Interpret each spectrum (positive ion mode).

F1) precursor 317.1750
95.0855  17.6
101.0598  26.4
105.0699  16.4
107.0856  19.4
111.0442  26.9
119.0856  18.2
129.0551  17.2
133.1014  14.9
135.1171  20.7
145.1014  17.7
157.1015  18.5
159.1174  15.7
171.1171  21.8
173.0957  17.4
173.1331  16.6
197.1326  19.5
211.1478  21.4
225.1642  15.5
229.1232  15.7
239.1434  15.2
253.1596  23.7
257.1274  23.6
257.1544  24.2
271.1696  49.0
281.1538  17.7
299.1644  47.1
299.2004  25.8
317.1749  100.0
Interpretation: The ion is C19H25O4+. It comes off at 511 s.
Assigned peaks: 95.0855 = C7H11+ | 101.0598 = C5H9O2+ | 105.0699 = C8H9+ | 107.0856 = C8H11+ | 111.0442 = C6H7O2+ | 119.0856 = C9H11+ | 129.0551 = C6H9O3+ | 133.1014 = C10H13+ | 135.1171 = C10H15+ | 145.1014 = C11H13+ | 157.1015 = C12H13+ | 159.1174 = C12H15+ | 171.1171 = C13H15+ | 173.0957 = C12H13O+ | 173.1331 = C13H17+ | 197.1326 = C15H17+ | 211.1478 = C16H19+ | 225.1642 = C17H21+ | 229.1232 = C15H17O2+ | 239.1434 = C17H19O+ | 253.1596 = C18H21O+ | 257.1544 = C17H21O2+ | 271.1696 = C18H23O2+ | 281.1538 = C19H21O2+ | 299.1644 = C19H23O3+ | 317.1749 = C19H25O4+ precursor

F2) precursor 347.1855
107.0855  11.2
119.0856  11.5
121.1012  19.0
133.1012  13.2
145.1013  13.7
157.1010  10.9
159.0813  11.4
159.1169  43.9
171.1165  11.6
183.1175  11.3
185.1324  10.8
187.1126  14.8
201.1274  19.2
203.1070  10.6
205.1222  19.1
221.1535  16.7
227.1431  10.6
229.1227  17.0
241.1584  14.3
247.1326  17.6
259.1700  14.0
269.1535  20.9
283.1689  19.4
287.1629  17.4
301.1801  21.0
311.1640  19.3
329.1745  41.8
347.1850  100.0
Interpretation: The ion is C20H27O5+. It comes off at 519 s.
Assigned peaks: 107.0855 = C8H11+ | 119.0856 = C9H11+ | 121.1012 = C9H13+ | 133.1012 = C10H13+ | 145.1013 = C11H13+ | 157.1010 = C12H13+ | 159.0813 = C11H11O+ | 159.1169 = C12H15+ | 171.1165 = C13H15+ | 183.1175 = C14H15+ | 185.1324 = C14H17+ | 187.1126 = C13H15O+ | 201.1274 = C14H17O+ | 203.1070 = C13H15O2+ | 205.1222 = C13H17O2+ | 221.1535 = C14H21O2+ | 227.1431 = C16H19O+ | 229.1227 = C15H17O2+ | 241.1584 = C17H21O+ | 247.1326 = C15H19O3+ | 259.1700 = C17H23O2+ | 269.1535 = C18H21O2+ | 283.1689 = C19H23O2+ | 301.1801 = C19H25O3+ | 311.1640 = C20H23O3+ | 329.1745 = C20H25O4+ | 347.1850 = C20H27O5+ precursor

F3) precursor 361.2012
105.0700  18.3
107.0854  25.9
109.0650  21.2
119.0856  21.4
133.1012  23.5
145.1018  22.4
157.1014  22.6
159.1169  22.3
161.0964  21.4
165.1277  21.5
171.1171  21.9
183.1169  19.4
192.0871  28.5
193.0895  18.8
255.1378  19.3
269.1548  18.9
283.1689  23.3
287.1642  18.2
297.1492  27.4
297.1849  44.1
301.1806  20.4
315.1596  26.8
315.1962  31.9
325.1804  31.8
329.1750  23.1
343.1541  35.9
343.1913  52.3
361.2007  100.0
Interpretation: The ion is C21H29O5+. It comes off at 503 s.
Assigned peaks: 105.0700 = C8H9+ | 107.0854 = C8H11+ | 109.0650 = C7H9O+ | 119.0856 = C9H11+ | 133.1012 = C10H13+ | 145.1018 = C11H13+ | 157.1014 = C12H13+ | 159.1169 = C12H15+ | 161.0964 = C11H13O+ | 165.1277 = C11H17O+ | 171.1171 = C13H15+ | 183.1169 = C14H15+ | 255.1378 = C17H19O2+ | 269.1548 = C18H21O2+ | 283.1689 = C19H23O2+ | 287.1642 = C18H23O3+ | 297.1492 = C19H21O3+ | 297.1849 = C20H25O2+ | 301.1806 = C19H25O3+ | 315.1596 = C19H23O4+ | 315.1962 = C20H27O3+ | 325.1804 = C21H25O3+ | 329.1750 = C20H25O4+ | 343.1913 = C21H27O4+ | 361.2007 = C21H29O5+ precursor

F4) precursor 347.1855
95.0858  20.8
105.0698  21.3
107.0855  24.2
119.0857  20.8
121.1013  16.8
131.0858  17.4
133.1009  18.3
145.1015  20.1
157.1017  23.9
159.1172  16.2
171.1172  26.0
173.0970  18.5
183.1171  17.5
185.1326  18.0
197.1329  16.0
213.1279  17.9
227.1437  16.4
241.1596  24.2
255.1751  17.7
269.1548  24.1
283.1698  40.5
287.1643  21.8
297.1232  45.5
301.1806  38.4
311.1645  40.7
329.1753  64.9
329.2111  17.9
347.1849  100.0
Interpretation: The ion is C20H27O5+. It comes off at 513 s.
Assigned peaks: 95.0858 = C7H11+ | 105.0698 = C8H9+ | 107.0855 = C8H11+ | 119.0857 = C9H11+ | 121.1013 = C9H13+ | 131.0858 = C10H11+ | 133.1009 = C10H13+ | 145.1015 = C11H13+ | 157.1017 = C12H13+ | 159.1172 = C12H15+ | 171.1172 = C13H15+ | 173.0970 = C12H13O+ | 183.1171 = C14H15+ | 185.1326 = C14H17+ | 197.1329 = C15H17+ | 213.1279 = C15H17O+ | 227.1437 = C16H19O+ | 241.1596 = C17H21O+ | 255.1751 = C18H23O+ | 269.1548 = C18H21O2+ | 283.1698 = C19H23O2+ | 287.1643 = C18H23O3+ | 301.1806 = C19H25O3+ | 311.1645 = C20H23O3+ | 329.1753 = C20H25O4+ | 347.1849 = C20H27O5+ precursor

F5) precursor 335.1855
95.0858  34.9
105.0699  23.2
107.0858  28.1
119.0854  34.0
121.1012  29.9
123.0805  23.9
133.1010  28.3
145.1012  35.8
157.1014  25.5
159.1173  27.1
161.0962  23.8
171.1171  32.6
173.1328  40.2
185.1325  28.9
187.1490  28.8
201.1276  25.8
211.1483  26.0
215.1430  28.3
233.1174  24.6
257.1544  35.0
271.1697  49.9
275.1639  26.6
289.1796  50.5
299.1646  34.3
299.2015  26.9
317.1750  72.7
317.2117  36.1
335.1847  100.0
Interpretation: The ion is C19H27O5+. It comes off at 520 s.
Assigned peaks: 95.0858 = C7H11+ | 105.0699 = C8H9+ | 107.0858 = C8H11+ | 119.0854 = C9H11+ | 121.1012 = C9H13+ | 123.0805 = C8H11O+ | 133.1010 = C10H13+ | 145.1012 = C11H13+ | 157.1014 = C12H13+ | 159.1173 = C12H15+ | 161.0962 = C11H13O+ | 171.1171 = C13H15+ | 173.1328 = C13H17+ | 185.1325 = C14H17+ | 187.1490 = C14H19+ | 201.1276 = C14H17O+ | 211.1483 = C16H19+ | 215.1430 = C15H19O+ | 233.1174 = C14H17O3+ | 257.1544 = C17H21O2+ | 271.1697 = C18H23O2+ | 275.1639 = C17H23O3+ | 289.1796 = C18H25O3+ | 299.1646 = C19H23O3+ | 317.1750 = C19H25O4+ | 335.1847 = C19H27O5+ precursor

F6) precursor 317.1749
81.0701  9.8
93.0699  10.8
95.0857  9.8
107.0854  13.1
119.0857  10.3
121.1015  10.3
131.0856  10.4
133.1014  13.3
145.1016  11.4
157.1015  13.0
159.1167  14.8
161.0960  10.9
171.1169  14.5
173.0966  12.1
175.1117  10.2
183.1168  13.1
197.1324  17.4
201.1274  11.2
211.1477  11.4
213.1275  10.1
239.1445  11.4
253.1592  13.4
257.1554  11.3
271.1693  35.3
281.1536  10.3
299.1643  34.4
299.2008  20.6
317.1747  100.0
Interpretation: The ion is C19H25O4+. It comes off at 520 s.
Assigned peaks: 81.0701 = C6H9+ | 93.0699 = C7H9+ | 95.0857 = C7H11+ | 107.0854 = C8H11+ | 119.0857 = C9H11+ | 121.1015 = C9H13+ | 131.0856 = C10H11+ | 133.1014 = C10H13+ | 145.1016 = C11H13+ | 157.1015 = C12H13+ | 159.1167 = C12H15+ | 161.0960 = C11H13O+ | 171.1169 = C13H15+ | 173.0966 = C12H13O+ | 175.1117 = C12H15O+ | 183.1168 = C14H15+ | 197.1324 = C15H17+ | 201.1274 = C14H17O+ | 211.1477 = C16H19+ | 213.1275 = C15H17O+ | 253.1592 = C18H21O+ | 271.1693 = C18H23O2+ | 281.1536 = C19H21O2+ | 299.1643 = C19H23O3+ | 317.1747 = C19H25O4+ precursor

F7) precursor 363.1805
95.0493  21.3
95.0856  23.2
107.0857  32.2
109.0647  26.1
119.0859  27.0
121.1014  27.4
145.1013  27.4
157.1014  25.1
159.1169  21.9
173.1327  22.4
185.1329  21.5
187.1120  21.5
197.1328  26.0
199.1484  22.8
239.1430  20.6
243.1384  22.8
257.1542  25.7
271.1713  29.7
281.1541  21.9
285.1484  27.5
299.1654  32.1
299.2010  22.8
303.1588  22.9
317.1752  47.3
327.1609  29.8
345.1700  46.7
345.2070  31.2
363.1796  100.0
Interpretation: C20H27O6+; most likely C20H26O6 as [M+H]+. No structure assigned. It comes off at 507 s.
Assigned peaks: 95.0493 = C6H7O+ | 95.0856 = C7H11+ | 107.0857 = C8H11+ | 109.0647 = C7H9O+ | 119.0859 = C9H11+ | 121.1014 = C9H13+ | 145.1013 = C11H13+ | 157.1014 = C12H13+ | 159.1169 = C12H15+ | 173.1327 = C13H17+ | 185.1329 = C14H17+ | 187.1120 = C13H15O+ | 197.1328 = C15H17+ | 199.1484 = C15H19+ | 239.1430 = C17H19O+ | 243.1384 = C16H19O2+ | 257.1542 = C17H21O2+ | 281.1541 = C19H21O2+ | 285.1484 = C18H21O3+ | 299.1654 = C19H23O3+ | 303.1588 = C18H23O4+ | 317.1752 = C19H25O4+ | 345.1700 = C20H25O5+ | 363.1796 = C20H27O6+ precursor

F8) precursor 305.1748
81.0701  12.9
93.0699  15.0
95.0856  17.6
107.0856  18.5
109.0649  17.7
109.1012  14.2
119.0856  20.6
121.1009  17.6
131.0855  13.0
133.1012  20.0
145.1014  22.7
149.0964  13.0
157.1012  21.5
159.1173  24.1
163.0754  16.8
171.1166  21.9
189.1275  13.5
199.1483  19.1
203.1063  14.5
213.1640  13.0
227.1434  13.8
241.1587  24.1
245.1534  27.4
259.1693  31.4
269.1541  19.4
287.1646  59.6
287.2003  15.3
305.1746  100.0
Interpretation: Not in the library, but it fragments like parthenolide (C=C1C(=O)OC2C1CCC(C)=CCCC1(C)OC21) offset by +56.0262 = +C3H4O. Likely C18H24O4, observed as [M+H]+. The scaffold is a hypothesis. It comes off at 522 s.
Assigned peaks: 81.0701 = C6H9+ | 93.0699 = C7H9+ | 95.0856 = C7H11+ | 107.0856 = C8H11+ | 109.0649 = C7H9O+ | 109.1012 = C8H13+ | 119.0856 = C9H11+ | 121.1009 = C9H13+ | 131.0855 = C10H11+ | 133.1012 = C10H13+ | 145.1014 = C11H13+ | 149.0964 = C10H13O+ | 157.1012 = C12H13+ | 159.1173 = C12H15+ | 171.1166 = C13H15+ | 189.1275 = C13H17O+ | 203.1063 = C13H15O2+ | 227.1434 = C16H19O+ | 241.1587 = C17H21O+ | 245.1534 = C16H21O2+ | 259.1693 = C17H23O2+ | 269.1541 = C18H21O2+ | 287.1646 = C18H23O3+ | 305.1746 = C18H25O4+ precursor

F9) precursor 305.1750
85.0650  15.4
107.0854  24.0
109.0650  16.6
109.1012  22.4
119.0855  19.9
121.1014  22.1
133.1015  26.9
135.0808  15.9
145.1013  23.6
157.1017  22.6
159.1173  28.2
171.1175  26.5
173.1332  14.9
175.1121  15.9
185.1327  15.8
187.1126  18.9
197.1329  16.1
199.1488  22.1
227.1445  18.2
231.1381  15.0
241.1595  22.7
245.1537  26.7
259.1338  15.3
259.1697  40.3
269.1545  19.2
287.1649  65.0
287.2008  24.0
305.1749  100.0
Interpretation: The ion is C18H25O4+. It comes off at 528 s.
Assigned peaks: 85.0650 = C5H9O+ | 107.0854 = C8H11+ | 109.0650 = C7H9O+ | 109.1012 = C8H13+ | 119.0855 = C9H11+ | 121.1014 = C9H13+ | 133.1015 = C10H13+ | 135.0808 = C9H11O+ | 145.1013 = C11H13+ | 157.1017 = C12H13+ | 159.1173 = C12H15+ | 171.1175 = C13H15+ | 173.1332 = C13H17+ | 175.1121 = C12H15O+ | 185.1327 = C14H17+ | 187.1126 = C13H15O+ | 197.1329 = C15H17+ | 199.1488 = C15H19+ | 231.1381 = C15H19O2+ | 241.1595 = C17H21O+ | 245.1537 = C16H21O2+ | 259.1338 = C16H19O3+ | 259.1697 = C17H23O2+ | 269.1545 = C18H21O2+ | 287.1649 = C18H23O3+ | 305.1749 = C18H25O4+ precursor

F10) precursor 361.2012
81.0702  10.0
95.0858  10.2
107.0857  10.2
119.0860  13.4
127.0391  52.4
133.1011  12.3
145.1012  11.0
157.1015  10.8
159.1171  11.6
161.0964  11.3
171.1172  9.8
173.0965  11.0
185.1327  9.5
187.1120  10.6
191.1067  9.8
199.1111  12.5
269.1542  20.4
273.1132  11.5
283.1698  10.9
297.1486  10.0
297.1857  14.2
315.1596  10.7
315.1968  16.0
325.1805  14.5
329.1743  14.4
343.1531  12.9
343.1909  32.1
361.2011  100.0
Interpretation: The ion is C21H29O5+. It comes off at 512 s.
Assigned peaks: 81.0702 = C6H9+ | 95.0858 = C7H11+ | 107.0857 = C8H11+ | 119.0860 = C9H11+ | 127.0391 = C6H7O3+ | 133.1011 = C10H13+ | 145.1012 = C11H13+ | 157.1015 = C12H13+ | 159.1171 = C12H15+ | 161.0964 = C11H13O+ | 171.1172 = C13H15+ | 173.0965 = C12H13O+ | 185.1327 = C14H17+ | 187.1120 = C13H15O+ | 191.1067 = C12H15O2+ | 199.1111 = C14H15O+ | 269.1542 = C18H21O2+ | 273.1132 = C16H17O4+ | 283.1698 = C19H23O2+ | 297.1486 = C19H21O3+ | 297.1857 = C20H25O2+ | 315.1596 = C19H23O4+ | 315.1968 = C20H27O3+ | 325.1805 = C21H25O3+ | 329.1743 = C20H25O4+ | 343.1909 = C21H27O4+ | 361.2011 = C21H29O5+ precursor

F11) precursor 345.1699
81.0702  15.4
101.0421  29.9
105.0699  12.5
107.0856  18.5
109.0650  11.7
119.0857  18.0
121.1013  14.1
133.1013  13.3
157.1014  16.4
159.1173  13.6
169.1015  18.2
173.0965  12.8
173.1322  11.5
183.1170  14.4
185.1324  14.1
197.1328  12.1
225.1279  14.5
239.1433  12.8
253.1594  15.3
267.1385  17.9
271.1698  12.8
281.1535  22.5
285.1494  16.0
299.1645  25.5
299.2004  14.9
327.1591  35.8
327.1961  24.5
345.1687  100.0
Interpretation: The ion is C20H25O5+. It comes off at 511 s.
Assigned peaks: 81.0702 = C6H9+ | 105.0699 = C8H9+ | 107.0856 = C8H11+ | 109.0650 = C7H9O+ | 119.0857 = C9H11+ | 121.1013 = C9H13+ | 133.1013 = C10H13+ | 157.1014 = C12H13+ | 159.1173 = C12H15+ | 169.1015 = C13H13+ | 173.0965 = C12H13O+ | 173.1322 = C13H17+ | 183.1170 = C14H15+ | 185.1324 = C14H17+ | 197.1328 = C15H17+ | 225.1279 = C16H17O+ | 239.1433 = C17H19O+ | 253.1594 = C18H21O+ | 267.1385 = C18H19O2+ | 271.1698 = C18H23O2+ | 281.1535 = C19H21O2+ | 285.1494 = C18H21O3+ | 299.1645 = C19H23O3+ | 327.1591 = C20H23O4+ | 345.1687 = C20H25O5+ precursor

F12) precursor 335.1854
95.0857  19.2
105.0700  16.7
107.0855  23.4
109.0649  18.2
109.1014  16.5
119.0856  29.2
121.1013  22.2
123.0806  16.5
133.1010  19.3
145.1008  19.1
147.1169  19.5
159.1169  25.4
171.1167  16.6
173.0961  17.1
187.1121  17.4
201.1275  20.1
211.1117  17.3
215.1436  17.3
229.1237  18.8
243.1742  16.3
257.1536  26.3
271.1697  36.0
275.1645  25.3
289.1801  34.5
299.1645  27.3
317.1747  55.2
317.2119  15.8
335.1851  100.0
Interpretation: The ion is C19H27O5+. It comes off at 507 s.
Assigned peaks: 95.0857 = C7H11+ | 105.0700 = C8H9+ | 107.0855 = C8H11+ | 109.0649 = C7H9O+ | 109.1014 = C8H13+ | 119.0856 = C9H11+ | 121.1013 = C9H13+ | 123.0806 = C8H11O+ | 133.1010 = C10H13+ | 145.1008 = C11H13+ | 147.1169 = C11H15+ | 159.1169 = C12H15+ | 171.1167 = C13H15+ | 173.0961 = C12H13O+ | 187.1121 = C13H15O+ | 201.1275 = C14H17O+ | 215.1436 = C15H19O+ | 243.1742 = C17H23O+ | 257.1536 = C17H21O2+ | 271.1697 = C18H23O2+ | 275.1645 = C17H23O3+ | 289.1801 = C18H25O3+ | 299.1645 = C19H23O3+ | 317.1747 = C19H25O4+ | 335.1851 = C19H27O5+ precursor

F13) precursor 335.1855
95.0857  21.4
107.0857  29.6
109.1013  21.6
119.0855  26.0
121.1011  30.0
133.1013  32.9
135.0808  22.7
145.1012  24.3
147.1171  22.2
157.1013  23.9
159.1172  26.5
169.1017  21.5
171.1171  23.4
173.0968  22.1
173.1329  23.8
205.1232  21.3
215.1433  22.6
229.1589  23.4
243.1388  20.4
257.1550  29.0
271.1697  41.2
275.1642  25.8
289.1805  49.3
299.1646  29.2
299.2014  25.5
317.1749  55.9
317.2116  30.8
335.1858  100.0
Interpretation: The ion is C19H27O5+. It comes off at 525 s.
Assigned peaks: 95.0857 = C7H11+ | 107.0857 = C8H11+ | 109.1013 = C8H13+ | 119.0855 = C9H11+ | 121.1011 = C9H13+ | 133.1013 = C10H13+ | 135.0808 = C9H11O+ | 145.1012 = C11H13+ | 147.1171 = C11H15+ | 157.1013 = C12H13+ | 159.1172 = C12H15+ | 169.1017 = C13H13+ | 171.1171 = C13H15+ | 173.0968 = C12H13O+ | 173.1329 = C13H17+ | 205.1232 = C13H17O2+ | 215.1433 = C15H19O+ | 229.1589 = C16H21O+ | 243.1388 = C16H19O2+ | 271.1697 = C18H23O2+ | 275.1642 = C17H23O3+ | 289.1805 = C18H25O3+ | 299.1646 = C19H23O3+ | 317.1749 = C19H25O4+ | 335.1858 = C19H27O5+ precursor

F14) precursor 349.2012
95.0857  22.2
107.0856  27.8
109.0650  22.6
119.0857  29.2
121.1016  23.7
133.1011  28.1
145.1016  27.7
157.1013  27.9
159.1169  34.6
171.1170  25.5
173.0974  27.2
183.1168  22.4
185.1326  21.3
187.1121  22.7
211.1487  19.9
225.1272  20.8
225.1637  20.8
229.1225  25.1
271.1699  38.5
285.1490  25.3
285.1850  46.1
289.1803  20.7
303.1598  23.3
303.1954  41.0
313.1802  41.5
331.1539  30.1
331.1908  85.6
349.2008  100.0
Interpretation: The ion is C20H29O5+. It comes off at 506 s.
Assigned peaks: 95.0857 = C7H11+ | 107.0856 = C8H11+ | 109.0650 = C7H9O+ | 119.0857 = C9H11+ | 121.1016 = C9H13+ | 133.1011 = C10H13+ | 145.1016 = C11H13+ | 157.1013 = C12H13+ | 159.1169 = C12H15+ | 171.1170 = C13H15+ | 183.1168 = C14H15+ | 185.1326 = C14H17+ | 187.1121 = C13H15O+ | 211.1487 = C16H19+ | 225.1637 = C17H21+ | 229.1225 = C15H17O2+ | 271.1699 = C18H23O2+ | 285.1490 = C18H21O3+ | 285.1850 = C19H25O2+ | 289.1803 = C18H25O3+ | 303.1598 = C18H23O4+ | 303.1954 = C19H27O3+ | 313.1802 = C20H25O3+ | 331.1908 = C20H27O4+ | 349.2008 = C20H29O5+ precursor

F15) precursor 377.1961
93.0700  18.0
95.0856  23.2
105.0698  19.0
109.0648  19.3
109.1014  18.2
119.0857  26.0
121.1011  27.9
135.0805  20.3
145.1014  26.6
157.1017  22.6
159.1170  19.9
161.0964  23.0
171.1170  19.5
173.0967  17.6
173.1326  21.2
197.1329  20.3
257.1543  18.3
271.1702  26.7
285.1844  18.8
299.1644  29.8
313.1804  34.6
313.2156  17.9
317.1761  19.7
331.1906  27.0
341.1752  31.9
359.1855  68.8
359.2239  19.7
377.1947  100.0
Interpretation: C21H29O6+; most likely C21H28O6 as [M+H]+. No structure assigned. It comes off at 510 s.
Assigned peaks: 93.0700 = C7H9+ | 95.0856 = C7H11+ | 105.0698 = C8H9+ | 109.0648 = C7H9O+ | 109.1014 = C8H13+ | 119.0857 = C9H11+ | 121.1011 = C9H13+ | 135.0805 = C9H11O+ | 145.1014 = C11H13+ | 157.1017 = C12H13+ | 159.1170 = C12H15+ | 161.0964 = C11H13O+ | 171.1170 = C13H15+ | 173.0967 = C12H13O+ | 173.1326 = C13H17+ | 197.1329 = C15H17+ | 257.1543 = C17H21O2+ | 271.1702 = C18H23O2+ | 285.1844 = C19H25O2+ | 299.1644 = C19H23O3+ | 313.1804 = C20H25O3+ | 317.1761 = C19H25O4+ | 331.1906 = C20H27O4+ | 341.1752 = C21H25O4+ | 359.1855 = C21H27O5+ | 377.1947 = C21H29O6+ precursor

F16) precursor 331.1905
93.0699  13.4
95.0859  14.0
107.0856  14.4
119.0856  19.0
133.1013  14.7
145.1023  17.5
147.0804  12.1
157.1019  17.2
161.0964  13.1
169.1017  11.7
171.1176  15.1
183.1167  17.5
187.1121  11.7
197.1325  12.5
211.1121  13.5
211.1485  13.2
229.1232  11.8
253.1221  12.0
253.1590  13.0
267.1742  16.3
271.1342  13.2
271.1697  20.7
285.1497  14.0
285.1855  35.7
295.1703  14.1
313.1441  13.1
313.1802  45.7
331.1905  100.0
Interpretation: The ion is C20H27O4+. It comes off at 523 s.
Assigned peaks: 93.0699 = C7H9+ | 95.0859 = C7H11+ | 107.0856 = C8H11+ | 119.0856 = C9H11+ | 133.1013 = C10H13+ | 145.1023 = C11H13+ | 147.0804 = C10H11O+ | 157.1019 = C12H13+ | 161.0964 = C11H13O+ | 169.1017 = C13H13+ | 171.1176 = C13H15+ | 183.1167 = C14H15+ | 187.1121 = C13H15O+ | 197.1325 = C15H17+ | 211.1121 = C15H15O+ | 211.1485 = C16H19+ | 229.1232 = C15H17O2+ | 253.1221 = C17H17O2+ | 253.1590 = C18H21O+ | 267.1742 = C19H23O+ | 271.1342 = C17H19O3+ | 271.1697 = C18H23O2+ | 285.1497 = C18H21O3+ | 285.1855 = C19H25O2+ | 295.1703 = C20H23O2+ | 313.1802 = C20H25O3+ | 331.1905 = C20H27O4+ precursor

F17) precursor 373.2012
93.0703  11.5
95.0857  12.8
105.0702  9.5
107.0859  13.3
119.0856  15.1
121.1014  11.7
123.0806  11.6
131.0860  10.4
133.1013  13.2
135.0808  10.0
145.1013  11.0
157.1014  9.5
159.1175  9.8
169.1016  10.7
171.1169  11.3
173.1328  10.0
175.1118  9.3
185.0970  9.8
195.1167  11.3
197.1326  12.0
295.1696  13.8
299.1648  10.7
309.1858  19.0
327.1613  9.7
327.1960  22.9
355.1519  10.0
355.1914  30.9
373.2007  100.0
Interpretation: The ion is C22H29O5+. It comes off at 526 s.
Assigned peaks: 93.0703 = C7H9+ | 95.0857 = C7H11+ | 105.0702 = C8H9+ | 107.0859 = C8H11+ | 119.0856 = C9H11+ | 121.1014 = C9H13+ | 123.0806 = C8H11O+ | 131.0860 = C10H11+ | 133.1013 = C10H13+ | 135.0808 = C9H11O+ | 145.1013 = C11H13+ | 157.1014 = C12H13+ | 159.1175 = C12H15+ | 169.1016 = C13H13+ | 171.1169 = C13H15+ | 173.1328 = C13H17+ | 175.1118 = C12H15O+ | 185.0970 = C13H13O+ | 195.1167 = C15H15+ | 197.1326 = C15H17+ | 295.1696 = C20H23O2+ | 299.1648 = C19H23O3+ | 309.1858 = C21H25O2+ | 327.1960 = C21H27O3+ | 355.1914 = C22H27O4+ | 373.2007 = C22H29O5+ precursor

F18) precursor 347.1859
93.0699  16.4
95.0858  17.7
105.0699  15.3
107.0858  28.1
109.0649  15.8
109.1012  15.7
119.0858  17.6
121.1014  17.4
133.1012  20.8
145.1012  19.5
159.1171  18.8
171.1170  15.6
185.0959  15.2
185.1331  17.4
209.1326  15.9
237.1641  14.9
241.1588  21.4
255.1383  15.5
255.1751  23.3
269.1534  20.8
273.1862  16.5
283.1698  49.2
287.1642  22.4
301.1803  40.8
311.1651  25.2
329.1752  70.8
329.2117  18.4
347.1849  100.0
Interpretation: The ion is C20H27O5+. It comes off at 525 s.
Assigned peaks: 93.0699 = C7H9+ | 95.0858 = C7H11+ | 105.0699 = C8H9+ | 107.0858 = C8H11+ | 109.0649 = C7H9O+ | 109.1012 = C8H13+ | 119.0858 = C9H11+ | 121.1014 = C9H13+ | 133.1012 = C10H13+ | 145.1012 = C11H13+ | 159.1171 = C12H15+ | 171.1170 = C13H15+ | 185.0959 = C13H13O+ | 185.1331 = C14H17+ | 209.1326 = C16H17+ | 237.1641 = C18H21+ | 241.1588 = C17H21O+ | 255.1383 = C17H19O2+ | 255.1751 = C18H23O+ | 269.1534 = C18H21O2+ | 273.1862 = C18H25O2+ | 283.1698 = C19H23O2+ | 287.1642 = C18H23O3+ | 301.1803 = C19H25O3+ | 311.1651 = C20H23O3+ | 329.1752 = C20H25O4+ | 347.1849 = C20H27O5+ precursor

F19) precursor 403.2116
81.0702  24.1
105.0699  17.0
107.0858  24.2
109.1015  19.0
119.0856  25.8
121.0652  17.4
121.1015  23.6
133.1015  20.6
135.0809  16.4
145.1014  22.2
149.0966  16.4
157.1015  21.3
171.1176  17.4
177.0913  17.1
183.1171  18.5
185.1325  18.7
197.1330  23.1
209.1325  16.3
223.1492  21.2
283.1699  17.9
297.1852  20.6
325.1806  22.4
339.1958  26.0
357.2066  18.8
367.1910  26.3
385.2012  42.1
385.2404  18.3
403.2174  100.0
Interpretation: Not annotated. It comes off at 504 s.

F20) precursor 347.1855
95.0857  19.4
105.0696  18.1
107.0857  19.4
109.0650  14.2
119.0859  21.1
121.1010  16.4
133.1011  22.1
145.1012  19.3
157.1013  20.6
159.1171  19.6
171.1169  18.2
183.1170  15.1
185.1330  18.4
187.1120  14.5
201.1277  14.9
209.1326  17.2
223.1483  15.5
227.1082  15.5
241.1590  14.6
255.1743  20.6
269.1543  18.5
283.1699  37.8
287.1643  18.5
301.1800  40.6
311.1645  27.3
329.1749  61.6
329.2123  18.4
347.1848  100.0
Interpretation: The ion is C20H27O5+. It comes off at 506 s.
Assigned peaks: 95.0857 = C7H11+ | 105.0696 = C8H9+ | 107.0857 = C8H11+ | 109.0650 = C7H9O+ | 119.0859 = C9H11+ | 121.1010 = C9H13+ | 133.1011 = C10H13+ | 145.1012 = C11H13+ | 157.1013 = C12H13+ | 159.1171 = C12H15+ | 171.1169 = C13H15+ | 183.1170 = C14H15+ | 185.1330 = C14H17+ | 187.1120 = C13H15O+ | 201.1277 = C14H17O+ | 209.1326 = C16H17+ | 223.1483 = C17H19+ | 241.1590 = C17H21O+ | 255.1743 = C18H23O+ | 269.1543 = C18H21O2+ | 283.1699 = C19H23O2+ | 287.1643 = C18H23O3+ | 301.1800 = C19H25O3+ | 311.1645 = C20H23O3+ | 329.1749 = C20H25O4+ | 347.1848 = C20H27O5+ precursor

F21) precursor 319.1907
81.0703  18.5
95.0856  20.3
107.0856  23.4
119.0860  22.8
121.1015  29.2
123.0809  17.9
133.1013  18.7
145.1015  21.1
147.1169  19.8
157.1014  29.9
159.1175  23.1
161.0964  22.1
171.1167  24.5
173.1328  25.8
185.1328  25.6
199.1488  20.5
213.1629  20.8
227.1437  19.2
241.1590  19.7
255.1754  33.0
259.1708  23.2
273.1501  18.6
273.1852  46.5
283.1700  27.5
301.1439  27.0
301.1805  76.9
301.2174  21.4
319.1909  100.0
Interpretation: The ion is C19H27O4+. It comes off at 526 s.
Assigned peaks: 81.0703 = C6H9+ | 95.0856 = C7H11+ | 107.0856 = C8H11+ | 119.0860 = C9H11+ | 121.1015 = C9H13+ | 123.0809 = C8H11O+ | 133.1013 = C10H13+ | 145.1015 = C11H13+ | 147.1169 = C11H15+ | 157.1014 = C12H13+ | 159.1175 = C12H15+ | 161.0964 = C11H13O+ | 171.1167 = C13H15+ | 173.1328 = C13H17+ | 185.1328 = C14H17+ | 199.1488 = C15H19+ | 227.1437 = C16H19O+ | 241.1590 = C17H21O+ | 255.1754 = C18H23O+ | 273.1852 = C18H25O2+ | 283.1700 = C19H23O2+ | 301.1805 = C19H25O3+ | 319.1909 = C19H27O4+ precursor

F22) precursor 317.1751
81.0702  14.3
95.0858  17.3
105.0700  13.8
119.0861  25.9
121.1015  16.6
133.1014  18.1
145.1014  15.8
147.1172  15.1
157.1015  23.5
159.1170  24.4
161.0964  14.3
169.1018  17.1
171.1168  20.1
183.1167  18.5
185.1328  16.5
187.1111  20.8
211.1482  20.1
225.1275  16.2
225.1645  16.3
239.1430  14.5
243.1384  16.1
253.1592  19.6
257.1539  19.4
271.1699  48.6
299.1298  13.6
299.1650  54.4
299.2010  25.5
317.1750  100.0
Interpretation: The ion is C19H25O4+. It comes off at 527 s.
Assigned peaks: 81.0702 = C6H9+ | 95.0858 = C7H11+ | 105.0700 = C8H9+ | 119.0861 = C9H11+ | 121.1015 = C9H13+ | 133.1014 = C10H13+ | 145.1014 = C11H13+ | 147.1172 = C11H15+ | 157.1015 = C12H13+ | 159.1170 = C12H15+ | 161.0964 = C11H13O+ | 169.1018 = C13H13+ | 171.1168 = C13H15+ | 183.1167 = C14H15+ | 185.1328 = C14H17+ | 187.1111 = C13H15O+ | 211.1482 = C16H19+ | 225.1275 = C16H17O+ | 225.1645 = C17H21+ | 239.1430 = C17H19O+ | 243.1384 = C16H19O2+ | 253.1592 = C18H21O+ | 257.1539 = C17H21O2+ | 271.1699 = C18H23O2+ | 299.1650 = C19H23O3+ | 317.1750 = C19H25O4+ precursor

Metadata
Source given for the study: environmental samples
MS platform: Q Exactive
Method: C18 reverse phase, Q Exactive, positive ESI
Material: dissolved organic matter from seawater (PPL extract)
Extract: solid phase extraction (PPL), methanol
Title: Lab ETNP 2017 and 2018
